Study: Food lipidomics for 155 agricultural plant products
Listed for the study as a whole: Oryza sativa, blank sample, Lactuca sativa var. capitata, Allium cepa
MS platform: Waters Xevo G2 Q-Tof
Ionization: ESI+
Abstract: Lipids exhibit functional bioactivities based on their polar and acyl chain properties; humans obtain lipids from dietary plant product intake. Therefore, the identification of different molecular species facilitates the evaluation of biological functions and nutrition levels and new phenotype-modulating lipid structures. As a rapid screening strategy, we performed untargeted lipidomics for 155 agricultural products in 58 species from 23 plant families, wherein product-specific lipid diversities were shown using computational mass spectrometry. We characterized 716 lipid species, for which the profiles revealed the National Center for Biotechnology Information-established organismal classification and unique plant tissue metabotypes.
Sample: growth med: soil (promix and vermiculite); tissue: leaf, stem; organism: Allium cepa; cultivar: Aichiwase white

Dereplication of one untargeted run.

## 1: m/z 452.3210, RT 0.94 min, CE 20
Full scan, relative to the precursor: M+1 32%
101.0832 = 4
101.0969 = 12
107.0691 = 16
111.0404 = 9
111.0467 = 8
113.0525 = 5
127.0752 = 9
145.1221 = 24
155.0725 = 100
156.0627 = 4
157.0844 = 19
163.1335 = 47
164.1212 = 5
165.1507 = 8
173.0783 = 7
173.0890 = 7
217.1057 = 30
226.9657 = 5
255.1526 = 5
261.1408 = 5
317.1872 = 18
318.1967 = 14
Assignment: Ion formula C22H46NO8+; adduct and structure open.
Fragment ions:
m/z 217.1057 C10H17O5+
m/z 163.1335 C8H19O3+
m/z 145.1221 C8H17O2+
m/z 127.0752 C7H11O2+
m/z 107.0691 C4H11O3+
m/z 101.0969 C6H13O+

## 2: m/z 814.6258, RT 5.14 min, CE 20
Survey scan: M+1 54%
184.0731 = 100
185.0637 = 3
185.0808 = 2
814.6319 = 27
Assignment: C46H89NO8P+; most likely C46H88NO8P as [M+H]+. No structure assigned. Class: Glycerophospholipids.
Fragment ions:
m/z 814.6319 precursor
m/z 184.0731 C5H15NO4P+

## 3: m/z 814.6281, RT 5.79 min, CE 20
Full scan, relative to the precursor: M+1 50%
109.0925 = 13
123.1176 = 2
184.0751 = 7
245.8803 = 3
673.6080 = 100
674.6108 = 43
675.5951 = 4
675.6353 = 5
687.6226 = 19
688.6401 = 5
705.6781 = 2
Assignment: Ion formula C46H89NO8P+; adduct and structure open.
Fragment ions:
m/z 184.0751 C12H10NO+

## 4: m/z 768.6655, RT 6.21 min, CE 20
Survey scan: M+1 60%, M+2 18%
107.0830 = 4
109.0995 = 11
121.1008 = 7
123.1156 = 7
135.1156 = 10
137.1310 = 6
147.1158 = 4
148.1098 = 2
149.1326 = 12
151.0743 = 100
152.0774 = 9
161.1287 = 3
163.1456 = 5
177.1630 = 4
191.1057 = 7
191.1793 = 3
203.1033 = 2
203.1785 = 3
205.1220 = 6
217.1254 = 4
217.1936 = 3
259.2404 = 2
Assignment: C53H86NO2+; most likely C53H82O2 as [M+NH4]+. No structure assigned. Class: Prenol lipids.
Chance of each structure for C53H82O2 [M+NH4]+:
plastochromanol 8, CC(C)=CCCC(C)=CCCC(C)=CCCC(C)=CCCC(C)=CCCC(C)=CCCC(C)=CCCC(C)=CCCC1(C)CCc2cc(O)c(C)c(C)c2O1 0.18
plastoquinol-9, CC(C)=CCCC(C)=CCCC(C)=CCCC(C)=CCCC(C)=CCCC(C)=CCCC(C)=CCCC(C)=CCCC(C)=CCc1cc(O)c(C)c(C)c1O 0.12
other 0.70
Fragment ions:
m/z 205.1220 C13H17O2+
m/z 191.1057 C12H15O2+
m/z 177.1630 C13H21+
m/z 151.0743 C9H11O2+
m/z 149.1326 C11H17+
m/z 135.1156 C10H15+
m/z 123.1156 C9H15+
m/z 121.1008 C9H13+

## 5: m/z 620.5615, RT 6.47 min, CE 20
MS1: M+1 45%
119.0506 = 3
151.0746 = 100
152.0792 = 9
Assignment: C39H74NO4+; most likely C39H70O4 as [M+NH4]+. No structure assigned.
Chance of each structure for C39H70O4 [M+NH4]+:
CCCCCCCCCCCCCCCCCCCCCCCCCCCCCC(=O)OCCc1ccc(OC)c(O)c1 (in silico) 0.15
CCCCCCCCCCCCCCCCCCCCCCCCCCCCCC(=O)OCCc1ccc(O)c(OC)c1 (in silico) 0.05
other 0.80
Fragment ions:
m/z 151.0746 C9H11O2+

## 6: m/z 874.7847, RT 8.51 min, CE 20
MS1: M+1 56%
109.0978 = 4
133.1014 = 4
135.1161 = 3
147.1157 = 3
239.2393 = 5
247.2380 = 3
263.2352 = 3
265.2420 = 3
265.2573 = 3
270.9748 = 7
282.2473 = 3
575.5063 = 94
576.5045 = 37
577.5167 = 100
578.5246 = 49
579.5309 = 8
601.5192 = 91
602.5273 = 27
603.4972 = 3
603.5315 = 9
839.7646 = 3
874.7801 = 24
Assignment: Level 3: TG 52:3 | C55H100O6 | [M+NH4]+. Only the total of carbons and double bonds is known.
Fragment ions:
m/z 874.7801 precursor
m/z 601.5192 C39H69O4+
m/z 577.5167 C37H69O4+
m/z 575.5063 C37H67O4+
